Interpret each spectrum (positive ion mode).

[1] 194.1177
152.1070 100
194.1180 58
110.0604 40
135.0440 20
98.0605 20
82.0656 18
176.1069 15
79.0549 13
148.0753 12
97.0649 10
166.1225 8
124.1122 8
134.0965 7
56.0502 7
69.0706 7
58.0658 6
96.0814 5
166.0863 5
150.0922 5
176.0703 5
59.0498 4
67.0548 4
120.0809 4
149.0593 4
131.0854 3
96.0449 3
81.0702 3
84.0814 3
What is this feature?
Ion formula C11H16NO2+; adduct and structure open. Possibly formed in the source. Retention time: 159 s.
Fragment ions: 56.0502 C3H6N+; 58.0658 C3H8N+; 59.0498 C3H7O+; 69.0706 C5H9+; 79.0549 C6H7+; 82.0656 C5H8N+; 96.0814 C6H10N+ (C5H6O2 lost); 97.0649 C6H9O+ (C5H7NO lost); 98.0605 C5H8NO+ (C6H8O lost); 110.0604 C6H8NO+ (C5H8O lost); 124.1122 C8H14N+ (C3H2O2 lost); 134.0965 C9H12N+ (C2H4O2 lost); 135.0440 C8H7O2+ (C3H9N lost); 148.0753 C9H10NO+ (C2H6O lost); 150.0922 C9H12NO+ (C2H4O lost); 152.1070 C9H14NO+ (C2H2O lost); 166.0863 C9H12NO2+ (C2H4 lost); 166.1225 C10H16NO+ (CO lost); 176.1069 C11H14NO+ (H2O lost); 194.1180 C11H16NO2+ (precursor)

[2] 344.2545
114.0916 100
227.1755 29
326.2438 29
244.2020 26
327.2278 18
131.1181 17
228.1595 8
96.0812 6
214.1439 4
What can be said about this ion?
Likely formula C17H33N3O4 ([M+H]+, ion C17H34N3O4+). Retention time: 159 s.
Fragment ions: 96.0812 C6H10N+; 114.0916 C6H12NO+; 131.1181 C6H15N2O+; 227.1755 C12H23N2O2+; 228.1595 C12H22NO3+; 244.2020 C12H26N3O2+

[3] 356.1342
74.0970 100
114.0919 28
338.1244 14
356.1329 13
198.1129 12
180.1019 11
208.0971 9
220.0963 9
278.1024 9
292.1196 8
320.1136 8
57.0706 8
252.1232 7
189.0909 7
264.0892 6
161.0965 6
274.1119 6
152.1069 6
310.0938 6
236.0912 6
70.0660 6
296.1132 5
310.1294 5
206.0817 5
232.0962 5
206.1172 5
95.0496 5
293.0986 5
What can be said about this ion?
Ion formula C16H22NO8+; adduct and structure open. Retention time: 161 s.
Fragment ions: 57.0706 C4H9+; 70.0660 C4H8N+; 74.0970 C4H12N+; 95.0496 C6H7O+; 114.0919 C6H12NO+; 152.1069 C9H14NO+; 161.0965 C11H13O+; 180.1019 C10H14NO2+; 189.0909 C12H13O2+; 198.1129 C10H16NO3+; 206.0817 C11H12NO3+; 208.0971 C11H14NO3+; 252.1232 C13H18NO4+; 292.1196 C15H18NO5+ (CH2O2 + H2O lost); 296.1132 C14H18NO6+ (C2H4O2 lost); 310.0938 C14H16NO7+ (C2H6O lost); 310.1294 C15H20NO6+ (CH2O2 lost); 320.1136 C16H18NO6+ (2 H2O lost); 338.1244 C16H20NO7+ (H2O lost); 356.1329 C16H22NO8+ (precursor)

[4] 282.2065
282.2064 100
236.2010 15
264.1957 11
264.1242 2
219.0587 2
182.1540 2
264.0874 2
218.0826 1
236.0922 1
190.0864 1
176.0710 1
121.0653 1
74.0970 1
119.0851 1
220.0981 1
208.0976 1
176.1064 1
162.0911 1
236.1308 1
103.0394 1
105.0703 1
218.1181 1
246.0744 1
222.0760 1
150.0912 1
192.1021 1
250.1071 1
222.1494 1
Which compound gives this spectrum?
Ion formula C16H28NO3+; adduct and structure open. Retention time: 158 s.
Fragment ions: 74.0970 C4H12N+; 119.0851 C9H11+; 121.0653 C8H9O+; 182.1540 C11H20NO+; 236.2010 C15H26NO+ (CH2O2 lost); 282.2064 C16H28NO3+ (precursor)

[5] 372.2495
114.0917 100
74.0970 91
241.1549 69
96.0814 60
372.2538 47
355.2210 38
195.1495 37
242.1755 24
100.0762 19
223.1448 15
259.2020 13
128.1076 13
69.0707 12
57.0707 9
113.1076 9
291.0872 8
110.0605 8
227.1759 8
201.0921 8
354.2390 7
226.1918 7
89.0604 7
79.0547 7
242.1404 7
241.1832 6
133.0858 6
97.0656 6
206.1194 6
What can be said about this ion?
Likely formula C18H33N3O5 ([M+H]+, ion C18H34N3O5+). Retention time: 157 s.
Fragment ions: 57.0707 C4H9+; 69.0707 C5H9+; 74.0970 C4H12N+; 79.0547 C6H7+; 96.0814 C6H10N+; 97.0656 C6H9O+; 100.0762 C5H10NO+; 110.0605 C6H8NO+; 113.1076 C6H13N2+; 114.0917 C6H12NO+; 128.1076 C7H14NO+; 195.1495 C11H19N2O+; 201.0921 C13H13O2+; 223.1448 C12H19N2O2+; 226.1918 C12H24N3O+; 227.1759 C12H23N2O2+; 241.1549 C12H21N2O3+; 242.1404 C12H20NO4+; 242.1755 C13H24NO3+; 259.2020 C13H27N2O3+; 372.2538 C18H34N3O5+ (precursor)

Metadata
Source given for the study: environmental samples
Acquired on: Q Exactive HF
Preparation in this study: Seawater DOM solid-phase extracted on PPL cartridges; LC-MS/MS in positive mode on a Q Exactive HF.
This injection: extract: PPL solid-phase extraction; setting: ocean cast 12; method: LC-MS/MS positive mode, Q Exactive HF; material: seawater dissolved organic matter
Dataset: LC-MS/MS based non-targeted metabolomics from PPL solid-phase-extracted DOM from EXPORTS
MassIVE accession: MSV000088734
